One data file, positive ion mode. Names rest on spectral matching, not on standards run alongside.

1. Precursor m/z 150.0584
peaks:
- [56.050, 100, "C3H6N+ (C2H6O2S lost)"]
- [61.011, 33, "C2H5S+ (C3H7NO2 lost)"]
- [74.024, 4, "C2H4NO2+ (C3H8S lost)"]
- [74.060, 8, "C3H8NO+ (C2H4OS lost)"]
- [87.026, 11, "C4H7S+ (CH5NO2 lost)"]
- [102.055, 28, "C4H8NO2+ (CH4S lost)"]
- [104.053, 96, "C4H10NS+ (CH2O2 lost)"]
- [133.032, 76, "C5H9O2S+ (NH3 lost)"]
- [150.058, 12, "precursor"]
Assignment: Level 2: Methionine | C5H11NO2S | [M+H]+ | CSCCC(N)C(=O)O. Elutes at 0.7 min.

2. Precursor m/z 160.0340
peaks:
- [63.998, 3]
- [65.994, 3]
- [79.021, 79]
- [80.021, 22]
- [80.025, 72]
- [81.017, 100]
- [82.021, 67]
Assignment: Not annotated. Elutes at 0.8 min.

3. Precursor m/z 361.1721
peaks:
- [55.055, 5, "C4H7+"]
- [70.066, 17, "C4H8N+"]
- [72.081, 100, "C4H10N+"]
- [84.045, 5, "C4H6NO+"]
- [84.081, 14, "C5H10N+"]
- [86.097, 27, "C5H12N+"]
- [87.055, 5, "C3H7N2O+"]
- [116.071, 6, "C5H10NO2+"]
- [129.102, 29, "C6H13N2O+"]
- [130.050, 5, "C5H8NO3+"]
- [132.102, 22, "C6H14NO2+"]
- [133.061, 11, "C4H9N2O3+"]
- [147.076, 6, "C5H11N2O3+"]
- [148.060, 8, "C5H10NO4+"]
- [159.077, 5, "C6H11N2O3+"]
- [169.097, 8, "C8H13N2O2+"]
- [175.120, 12, "C6H15N4O2+"]
- [185.056, 5, "C7H9N2O4+"]
- [197.092, 7, "C9H13N2O3+"]
- [201.124, 10, "C9H17N2O3+"]
- [203.067, 6, "C7H11N2O5+"]
- [203.102, 9, "C8H15N2O4+"]
- [214.119, 25, "C9H16N3O3+"]
- [227.067, 4, "C9H11N2O5+"]
- [228.051, 9, "C9H10NO6+"]
- [244.093, 5, "C9H14N3O5+"]
- [245.077, 8, "C9H13N2O6+"]
- [262.104, 17, "C9H16N3O6+ (C5H9NO lost)"]
Assignment: C14H25N4O7+; most likely C14H24N4O7 as [M+H]+. No structure assigned. Estimated probability 0.99. Elutes at 0.8 min.
Ranked candidates for C14H24N4O7 [M+H]+: Val-Asn-Glu, CC(C)C(N)C(=O)NC(CC(N)=O)C(=O)NC(CCC(=O)O)C(=O)O, p=0.45; Val-Glu-Asn, CC(C)C(N)C(=O)NC(CCC(=O)O)C(=O)NC(CC(N)=O)C(=O)O, p=0.07; not listed, p=0.48

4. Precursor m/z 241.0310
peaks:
- [74.006, 11, "C2H4NS+"]
- [74.024, 37, "C2H4NO2+"]
- [120.011, 77, "C3H6NO2S+"]
- [122.027, 44, "C3H8NO2S+"]
- [151.984, 100, "C3H6NO2S2+ (C3H7NO2 lost)"]
- [153.999, 10, "C3H8NO2S2+ (C3H5NO2 lost)"]
- [177.999, 8, "C5H8NO2S2+ (CH5NO2 lost)"]
- [195.026, 9, "C5H11N2O2S2+ (CH2O2 lost)"]
- [241.031, 31, "precursor"]
Assignment: Putatively Cystine (C6H12N2O4S2, [M+H]+): NC(CSSCC(N)C(=O)O)C(=O)O. Elutes at 0.7 min.

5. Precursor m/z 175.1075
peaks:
- [55.055, 3, "C4H7+"]
- [60.056, 17]
- [70.065, 24, "C4H8N+"]
- [72.081, 100, "C4H10N+ valine immonium"]
- [116.071, 16, "C5H10NO2+ from *NC(C(=O)O)C(C)C"]
- [118.086, 56, "C5H12NO2+ from *NC(C(=O)O)C(C)C"]
- [129.102, 66, "C6H13N2O+ (CH2O2 lost)"]
- [130.098, 6]
- [158.092, 6]
Assignment: Gly-Val, C7H14N2O3, [M+H]+, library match (level 2). SMILES C(N)C(=O)NC(C(=O)O)C(C)C. Elutes at 0.8 min.

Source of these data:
Organism: Bacteroides thetaiotaomicron
Mass spectrometer: Q Exactive
Preparation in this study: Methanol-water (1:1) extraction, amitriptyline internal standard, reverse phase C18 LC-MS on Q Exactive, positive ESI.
This injection: strain: VPI-5482; setting: anaerobic; treatment: reference chemical mix; medium: diluted BHI; method: C18 reverse phase, positive ESI, Q Exactive; material: culture supernatant; time: 6 h; extract: methanol-water (1:1); dose: 100 uL
Dataset: Bacteroides thetaiotaomicron
Keywords: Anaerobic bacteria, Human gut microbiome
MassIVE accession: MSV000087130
